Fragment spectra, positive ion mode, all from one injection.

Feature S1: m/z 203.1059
43.018 = 269 <C2H3O+> / 52.940 = 120
55.019 = 80 / 81.071 = 58 <C6H9+>
81.081 = 20 / 84.959 = 24
93.070 = 259 <C7H9+> / 93.097 = 20
95.085 = 148 <C7H11+> / 105.072 = 238
113.010 = 27 / 117.068 = 82
119.085 = 110 <C9H11+> / 128.060 = 233
129.068 = 134 / 133.064 = 278 <C9H9O+>
133.099 = 225 / 141.070 = 55 <C11H9+>
143.860 = 85 / 144.092 = 152 <C11H12+•>
147.116 = 415 / 152.863 = 105
159.113 = 28 / 161.096 = 1000 <C11H13O+>
170.863 = 50 / 175.112 = 95 <C12H15O+>
203.107 = 142 <C13H15O2+ precursor>
Assignment: Composition C13H15O2+; not identified further. (p = 0.98).

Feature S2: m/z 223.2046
41.039 = 146 <C3H5+> / 43.055 = 743 <C3H7+>
55.054 = 208 <C4H7+> / 57.071 = 352
59.050 = 255 <C3H7O+> / 69.071 = 211 <C5H9+>
73.065 = 1000 <C4H9O+> / 81.069 = 207 <C6H9+>
83.086 = 231 <C6H11+> / 93.070 = 346 <C7H9+>
98.972 = 108 / 105.066 = 114
107.085 = 655 <C8H11+> / 109.101 = 170 <C8H13+>
111.081 = 208 <C7H11O+> / 115.111 = 273 <C7H15O+>
119.086 = 139 <C9H11+> / 121.098 = 150
125.099 = 221 / 135.118 = 803
139.113 = 115 <C9H15O+> / 162.906 = 162
166.134 = 108 / 167.142 = 187 <C11H19O+>
179.038 = 155 / 180.146 = 220
181.155 = 142 / 223.205 = 113 <C15H27O+ precursor>
Assignment: C15H27O+; most likely C15H26O as [M+H]+. No structure assigned. (p = 0.93).
Candidates for C15H26O [M+H]+, with the chance of each: Bisabolol, CC(C)=CCCC(C)(O)C1CC=C(C)CC1: 0.11; nerolidol, C=CC(C)(O)CCC=C(C)CCC=C(C)C: 0.07; 6-(3-methoxybut-1-enyl)-1,4,5,5-tetramethylcyclohexene, COC(C)C=CC1C(C)=CCC(C)C1(C)C: 0.06; none of these: 0.76

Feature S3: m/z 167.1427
41.039 = 155 <C3H5+> / 43.018 = 1000 <C2H3O+>
43.055 = 545 <C3H7+> / 49.945 = 59
55.018 = 95 <C3H3O+> / 55.055 = 65
57.034 = 132 <C3H5O+> / 57.070 = 299 <C4H9+>
59.048 = 86 <C3H7O+> / 67.054 = 235 <C5H7+>
77.037 = 154 / 79.056 = 114
81.070 = 168 <C6H9+> / 91.054 = 174 <C7H7+>
93.001 = 57 / 93.069 = 619 <C7H9+>
95.084 = 121 / 96.994 = 68
97.065 = 218 <C6H9O+> / 107.068 = 80
107.085 = 125 <C8H11+> / 109.065 = 322 <C7H9O+>
109.100 = 225 <C8H13+> / 110.071 = 118
111.080 = 769 <C7H11O+> / 124.086 = 56
124.990 = 79 / 165.067 = 93
Assignment: C11H19O+; most likely C11H18O as [M+H]+. No structure assigned. (p = 1.00).
Candidates for C11H18O [M+H]+, with the chance of each: Dihydrojasmone, CCCCCC1=C(C)CCC1=O: 0.21; 5,7-dimethylnona-3,5-dien-2-one, CCC(C)C=C(C)C=CC(C)=O: 0.06; 6,8-dimethylnona-3,5-dien-2-one, CC(=O)C=CC=C(C)CC(C)C: 0.05; none of these: 0.68

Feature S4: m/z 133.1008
41.038 = 88 <C3H5+> / 45.033 = 34
51.022 = 93 <C4H3+> / 53.038 = 43 <C4H5+>
55.054 = 190 <C4H7+> / 59.931 = 198
62.982 = 112 / 68.939 = 338
70.959 = 59 / 71.930 = 104
72.937 = 258 / 74.927 = 52
77.039 = 672 <C6H5+> / 78.051 = 131
79.054 = 272 <C6H7+> / 88.912 = 33
91.053 = 530 <C7H7+> / 93.069 = 59
103.054 = 143 <C8H7+> / 105.069 = 1000 <C8H9+>
115.054 = 151 / 116.059 = 66
117.071 = 308 / 117.851 = 36
118.077 = 57 / 119.084 = 65 <C9H11+>
131.085 = 154 / 133.102 = 266 <C10H13+ precursor>
Assignment: Composition C10H13+; not identified further. (p = 0.91).

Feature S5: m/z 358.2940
55.017 = 57 <C3H3O+> / 57.069 = 138 <C4H9+>
60.081 = 173 <C3H10N+> / 67.055 = 109 <C5H7+>
70.073 = 101 / 81.069 = 91 <C6H9+>
83.050 = 61 <C5H7O+> / 85.029 = 1000 <C4H5O2+>
86.067 = 58 / 93.069 = 72
95.085 = 108 <C7H11+> / 129.073 = 65
133.065 = 62 <C9H9O+> / 133.100 = 55
137.058 = 64 / 147.078 = 92
149.063 = 58 / 149.131 = 86
157.063 = 55 / 161.131 = 115
177.085 = 55 / 211.149 = 58
227.064 = 80 / 236.127 = 66
241.153 = 59 / 280.132 = 65
281.793 = 67 / 340.192 = 55
Assignment: Composition C20H40NO4+; not identified further. Likely class: Fatty Acyls. (p = 0.99).

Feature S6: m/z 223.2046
43.055 = 772 <C3H7+> / 44.050 = 409
55.055 = 444 <C4H7+> / 57.070 = 320 <C4H9+>
59.049 = 421 <C3H7O+> / 66.986 = 361
67.053 = 410 <C5H7+> / 69.071 = 612 <C5H9+>
73.066 = 235 / 81.068 = 556
85.065 = 232 <C5H9O+> / 86.034 = 344
95.087 = 372 / 97.100 = 513 <C7H13+>
107.086 = 497 <C8H11+> / 111.078 = 603
115.108 = 234 / 121.100 = 452 <C9H13+>
123.045 = 205 / 123.115 = 224
124.086 = 316 / 135.116 = 1000 <C10H15+>
139.111 = 274 <C9H15O+> / 149.131 = 316 <C11H17+>
164.136 = 228 / 167.143 = 311 <C11H19O+>
175.020 = 259 / 223.204 = 406 <C15H27O+ precursor>
Assignment: Composition C15H27O+; not identified further. (p = 1.00).
Candidates for C15H26O [M+H]+, with the chance of each: Bisabolol, CC(C)=CCCC(C)(O)C1CC=C(C)CC1: 0.32; nerolidol, C=CC(C)(O)CCC=C(C)CCC=C(C)C: 0.30; none of these: 0.38

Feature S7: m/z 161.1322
41.039 = 53 <C3H5+> / 43.019 = 107
44.050 = 52 / 52.940 = 33
53.039 = 29 / 55.054 = 184 <C4H7+>
59.930 = 444 / 72.936 = 32
89.996 = 36 / 91.055 = 288 <C7H7+>
93.069 = 108 <C7H9+> / 100.111 = 54
100.955 = 216 / 103.052 = 107
105.069 = 1000 <C8H9+> / 115.055 = 50
119.047 = 45 / 119.085 = 832 <C9H11+>
121.064 = 136 / 128.061 = 137
131.050 = 176 / 131.085 = 94 <C10H11+>
133.065 = 103 / 133.101 = 269 <C10H13+>
143.084 = 42 / 143.122 = 31
145.066 = 141 / 146.072 = 720
Assignment: Composition C12H17+; not identified further. (p = 0.94).

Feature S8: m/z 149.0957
41.039 = 337 <C3H5+> / 43.055 = 330 <C3H7+>
55.018 = 109 <C3H3O+> / 55.054 = 234 <C4H7+>
59.931 = 72 / 61.083 = 73
65.039 = 402 <C5H5+> / 69.070 = 124 <C5H9+>
75.923 = 89 / 77.038 = 524 <C6H5+>
79.054 = 582 <C6H7+> / 81.071 = 76 <C6H9+>
91.054 = 663 <C7H7+> / 93.033 = 261 <C6H5O+>
93.070 = 425 <C7H9+> / 105.070 = 1000 <C8H9+>
106.075 = 87 / 107.085 = 350 <C8H11+>
108.092 = 111 / 116.061 = 256 <C9H8+•>
117.071 = 70 / 118.919 = 69
119.047 = 135 / 119.085 = 616 <C9H11+>
121.026 = 333 / 121.100 = 419
133.101 = 219 / 134.107 = 189
Assignment: Composition C10H13O+; not identified further. (p = 1.00).

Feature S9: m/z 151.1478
41.039 = 516 <C3H5+> / 43.054 = 525 <C3H7+>
45.036 = 53 / 51.937 = 34
53.038 = 64 <C4H5+> / 55.029 = 25
55.054 = 654 <C4H7+> / 55.078 = 23
56.943 = 126 / 57.070 = 442 <C4H9+>
66.019 = 106 / 67.054 = 1000 <C5H7+>
67.084 = 16 / 69.034 = 115
69.069 = 240 <C5H9+> / 77.942 = 110
79.054 = 490 <C6H7+> / 81.069 = 67
81.935 = 35 / 83.049 = 58
84.087 = 83 / 92.047 = 23
93.069 = 24 / 95.086 = 831 <C7H11+>
102.943 = 218 / 107.082 = 67
109.102 = 385 <C8H13+> / 120.089 = 34
Assignment: Composition C11H19+; not identified further. (p = 0.99).

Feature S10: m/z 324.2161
46.065 = 198 <C2H8N+> / 57.069 = 74 <C4H9+>
58.073 = 109 / 73.028 = 42 <C3H5O2+>
88.977 = 52 / 90.052 = 46
93.067 = 40 / 95.084 = 98
99.007 = 77 <C4H3O3+> / 115.037 = 79
123.080 = 88 <C8H11O+> / 137.113 = 69
137.132 = 97 <C10H17+> / 145.097 = 142
147.118 = 133 / 167.036 = 64
194.116 = 146 <C11H16NO2+> / 219.173 = 130
226.164 = 57 / 249.121 = 94
258.020 = 120 / 260.173 = 41
264.270 = 83 / 268.150 = 41
278.210 = 1000 <C17H28NO2+> / 288.197 = 71 <C18H26NO2+>
306.204 = 91 / 324.215 = 410 <C18H30NO4+ precursor>
Assignment: Composition C18H30NO4+; not identified further. (p = 0.97).

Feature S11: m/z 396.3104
55.055 = 23 / 60.081 = 266 <C3H10N+>
67.055 = 14 / 69.070 = 72 <C5H9+>
81.071 = 24 / 83.086 = 38
85.029 = 1000 <C4H5O2+> / 86.031 = 24
93.070 = 25 / 95.086 = 37
97.102 = 27 / 105.070 = 15
109.101 = 18 / 123.117 = 14
133.101 = 16 / 135.117 = 26
137.095 = 26 / 137.131 = 23
144.101 = 62 <C7H14NO2+> / 147.115 = 22
151.112 = 18 / 161.132 = 22
175.149 = 14 / 217.193 = 54
227.128 = 17 / 235.207 = 27
337.234 = 18 / 396.310 = 788 <C23H42NO4+ precursor>
Assignment: Composition C23H42NO4+; not identified further. (p = 1.00).

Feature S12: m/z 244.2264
43.054 = 121 <C3H7+> / 44.050 = 226
57.070 = 400 <C4H9+> / 62.060 = 1000 <C2H8NO+>
67.054 = 34 / 70.064 = 62
71.088 = 44 / 81.069 = 32
85.101 = 63 <C6H13+> / 93.068 = 27
95.085 = 188 <C7H11+> / 97.099 = 20
109.099 = 14 / 119.082 = 27
120.092 = 47 / 140.143 = 16
154.870 = 86 / 157.101 = 22
164.871 = 44 / 167.871 = 44
168.866 = 121 / 169.867 = 57
184.858 = 24 / 186.101 = 21
192.959 = 21 / 213.052 = 30
226.216 = 71 <C14H28NO+> / 227.202 = 25
Assignment: [M+H]+ of NAE 12:0, C14H29NO2 (rule-based lipid annotation). Branching and the place of the chain on the backbone are not determined.

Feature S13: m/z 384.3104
57.034 = 53 <C3H5O+> / 60.080 = 274 <C3H10N+>
69.034 = 52 <C4H5O+> / 74.098 = 76
83.085 = 74 <C6H11+> / 85.028 = 1000 <C4H5O2+>
95.085 = 53 <C7H11+> / 97.063 = 67
100.111 = 75 <C6H14N+> / 109.101 = 110 <C8H13+>
121.100 = 99 <C9H13+> / 123.116 = 62
129.066 = 55 / 144.101 = 52 <C7H14NO2+>
150.055 = 53 <C8H8NO2+> / 157.047 = 55
162.022 = 208 / 167.142 = 53 <C11H19O+>
171.060 = 78 / 205.195 = 83 <C15H25+>
246.919 = 58 / 294.091 = 82
321.282 = 61 / 325.107 = 59
325.235 = 77 / 331.219 = 93
356.252 = 75 / 384.311 = 767 <C22H42NO4+ precursor>
Assignment: Level 3: CAR 15:1 | C22H41NO4 | [M+H]+.

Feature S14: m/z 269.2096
41.038 = 111 <C3H5+> / 43.055 = 546
57.070 = 447 <C4H9+> / 67.055 = 235
69.071 = 544 <C5H9+> / 73.039 = 107
79.054 = 441 <C6H7+> / 81.069 = 795 <C6H9+>
83.086 = 170 <C6H11+> / 85.064 = 235 <C5H9O+>
95.086 = 1000 <C7H11+> / 97.099 = 111
98.058 = 80 / 99.081 = 114 <C6H11O+>
105.069 = 148 <C8H9+> / 107.085 = 340 <C8H11+>
121.101 = 460 <C9H13+> / 125.128 = 137
135.115 = 213 / 137.093 = 116
149.130 = 196 / 149.885 = 101
187.145 = 130 / 223.207 = 78
224.164 = 110 / 225.185 = 77 <C14H25O2+>
226.105 = 81 / 251.137 = 111
Assignment: Composition C16H29O3+; not identified further. (p = 0.98).
Candidates for C16H28O3 [M+H]+, with the chance of each: COC(C)(C)CCCC(C)CC=CC(C)=CC(=O)O: 0.15; none of these: 0.85

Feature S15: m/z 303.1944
55.018 = 459 <C3H3O+> / 55.054 = 621 <C4H7+>
69.070 = 611 <C5H9+> / 71.048 = 374
71.086 = 342 / 81.070 = 771 <C6H9+>
95.085 = 992 <C7H11+> / 97.065 = 382 <C6H9O+>
97.100 = 406 / 105.069 = 913 <C8H9+>
107.085 = 358 <C8H11+> / 111.116 = 355
121.101 = 1000 <C9H13+> / 123.117 = 609 <C9H15+>
129.072 = 567 / 133.100 = 362 <C10H13+>
135.118 = 719 / 137.094 = 644
139.112 = 686 <C9H15O+> / 145.061 = 351
163.075 = 398 <C10H11O2+> / 177.125 = 395
179.107 = 489 <C11H15O2+> / 185.128 = 718
187.146 = 494 / 189.162 = 444
201.119 = 429 / 285.221 = 398
Assignment: Composition C19H27O3+; not identified further. (p = 0.98).

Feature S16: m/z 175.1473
41.038 = 214 <C3H5+> / 56.942 = 37
67.053 = 131 / 77.037 = 337
78.044 = 102 / 79.054 = 291 <C6H7+>
80.974 = 153 / 81.070 = 478 <C6H9+>
82.980 = 67 / 87.041 = 53
91.054 = 757 <C7H7+> / 91.092 = 16
93.069 = 258 / 95.086 = 147
98.982 = 203 / 105.070 = 1000 <C8H9+>
107.086 = 116 / 117.071 = 64
119.085 = 191 <C9H11+> / 129.068 = 72
129.100 = 196 / 131.085 = 145 <C10H11+>
133.102 = 88 <C10H13+> / 145.020 = 19
145.101 = 194 <C11H13+> / 175.148 = 252 <C13H19+ precursor>
Assignment: Composition C13H19+; not identified further. (p = 1.00).

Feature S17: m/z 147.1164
41.040 = 201 / 43.019 = 97
44.993 = 108 / 45.033 = 94
55.017 = 85 / 57.934 = 242
58.933 = 197 / 59.930 = 679
67.053 = 62 / 67.934 = 95
73.929 = 97 / 74.938 = 95
77.037 = 154 / 79.055 = 730
86.940 = 117 / 90.903 = 169
91.055 = 859 <C7H7+> / 93.070 = 537 <C7H9+>
101.961 = 65 / 103.054 = 167 <C8H7+>
105.070 = 1000 <C8H9+> / 106.003 = 224
107.047 = 135 / 107.082 = 77
117.071 = 60 / 119.084 = 805 <C9H11+>
143.085 = 147 / 147.116 = 130 <C11H15+ precursor>
Assignment: Composition C11H15+; not identified further. May be an in-source fragment. (p = 0.94).

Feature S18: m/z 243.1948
43.017 = 64 <C2H3O+> / 43.054 = 51 <C3H7+>
51.941 = 107 / 55.055 = 102 <C4H7+>
57.070 = 58 <C4H9+> / 67.055 = 283 <C5H7+>
69.069 = 104 <C5H9+> / 81.071 = 290 <C6H9+>
83.085 = 144 <C6H11+> / 91.056 = 57
95.085 = 1000 <C7H11+> / 96.051 = 39
97.100 = 32 / 99.081 = 64
109.102 = 100 <C8H13+> / 117.070 = 54 <C9H9+>
119.085 = 101 <C9H11+> / 155.084 = 77
168.865 = 103 / 170.063 = 110
171.949 = 31 / 175.099 = 58
185.128 = 101 / 187.003 = 54
187.143 = 55 / 207.116 = 88
225.066 = 58 / 226.074 = 47
Assignment: Composition C14H27O3+; not identified further. (p = 0.96).

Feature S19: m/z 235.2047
55.055 = 259 <C4H7+> / 65.038 = 215 <C5H5+>
67.055 = 1000 <C5H7+> / 69.033 = 124 <C4H5O+>
69.066 = 403 / 81.070 = 584 <C6H9+>
85.064 = 163 <C5H9O+> / 93.069 = 885 <C7H9+>
95.086 = 809 <C7H11+> / 97.065 = 190 <C6H9O+>
105.069 = 728 <C8H9+> / 107.048 = 210
107.084 = 587 / 109.100 = 201 <C8H13+>
116.893 = 303 / 119.081 = 138
128.864 = 108 / 129.069 = 101
133.103 = 482 / 135.116 = 197
137.093 = 317 / 146.871 = 117
158.893 = 113 / 163.147 = 98 <C12H19+>
175.110 = 208 / 188.936 = 116
199.150 = 282 / 206.076 = 163
Assignment: Composition C16H27O+; not identified further. (p = 0.98).

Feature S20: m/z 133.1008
41.039 = 72 <C3H5+> / 46.987 = 132
51.940 = 169 / 55.055 = 382 <C4H7+>
55.084 = 17 / 59.931 = 452
59.960 = 13 / 64.977 = 59
67.056 = 204 / 68.939 = 524
68.967 = 15 / 71.929 = 350
72.936 = 58 / 74.927 = 89
76.933 = 38 / 77.039 = 261 <C6H5+>
78.045 = 130 / 79.054 = 577 <C6H7+>
81.070 = 48 <C6H9+> / 84.937 = 75
88.013 = 93 / 91.055 = 954 <C7H7+>
92.062 = 75 / 103.053 = 234 <C8H7+>
104.953 = 122 / 105.070 = 1000 <C8H9+>
115.055 = 54 / 117.068 = 39
Assignment: Composition C10H13+; not identified further. (p = 1.00).

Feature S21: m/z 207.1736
43.054 = 441 <C3H7+> / 51.940 = 145
57.070 = 424 <C4H9+> / 67.053 = 383 <C5H7+>
71.048 = 216 / 74.099 = 117
79.053 = 247 <C6H7+> / 81.072 = 203
83.085 = 469 <C6H11+> / 84.959 = 157
85.062 = 159 / 87.043 = 293
93.069 = 1000 <C7H9+> / 95.085 = 482 <C7H11+>
105.070 = 989 <C8H9+> / 109.064 = 390 <C7H9O+>
110.976 = 490 / 119.085 = 319 <C9H11+>
121.103 = 280 / 123.080 = 199 <C8H11O+>
133.100 = 238 / 146.910 = 306
147.115 = 437 / 148.988 = 124
149.097 = 299 / 178.061 = 262
189.165 = 137 / 192.091 = 274
Assignment: Composition C14H23O+; not identified further. (p = 0.99).
Candidates for C14H22O [M+H]+, with the chance of each: 4-butyl-5-(3-methylbutylidene)cyclopent-2-en-1-one, CCCCC1C=CC(=O)C1=CCC(C)C: 0.18; Carylophyllene Oxide, C=C1CC2OC2(C)CCC2C1CC2(C)C: 0.04; none of these: 0.78

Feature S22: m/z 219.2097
41.038 = 224 <C3H5+> / 53.038 = 168 <C4H5+>
55.054 = 459 <C4H7+> / 57.071 = 1000 <C4H9+>
67.055 = 710 <C5H7+> / 69.071 = 297
79.055 = 233 / 81.070 = 666 <C6H9+>
83.086 = 213 <C6H11+> / 91.052 = 181
93.070 = 304 <C7H9+> / 95.083 = 284
107.085 = 210 <C8H11+> / 109.100 = 122
110.970 = 136 / 121.101 = 393 <C9H13+>
123.057 = 232 / 123.118 = 290 <C9H15+>
129.018 = 165 / 130.074 = 180
131.858 = 120 / 135.118 = 118 <C10H15+>
142.906 = 180 / 145.099 = 158
149.134 = 465 / 159.115 = 725
163.148 = 108 <C12H19+> / 203.141 = 431
Assignment: Composition C16H27+; not identified further. (p = 0.92).

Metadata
Sample origin: Homo sapiens
Instrument: 6545 Q-TOF LC/MS
Study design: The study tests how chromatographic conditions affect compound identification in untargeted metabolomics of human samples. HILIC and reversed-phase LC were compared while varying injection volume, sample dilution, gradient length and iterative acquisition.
Study: Metabolomics Workbench ST001753 - GNPS Modifying Chromatography Conditions for Improved Unknown Feature Identification in Untargeted Metabolomics
Keywords: GNPS
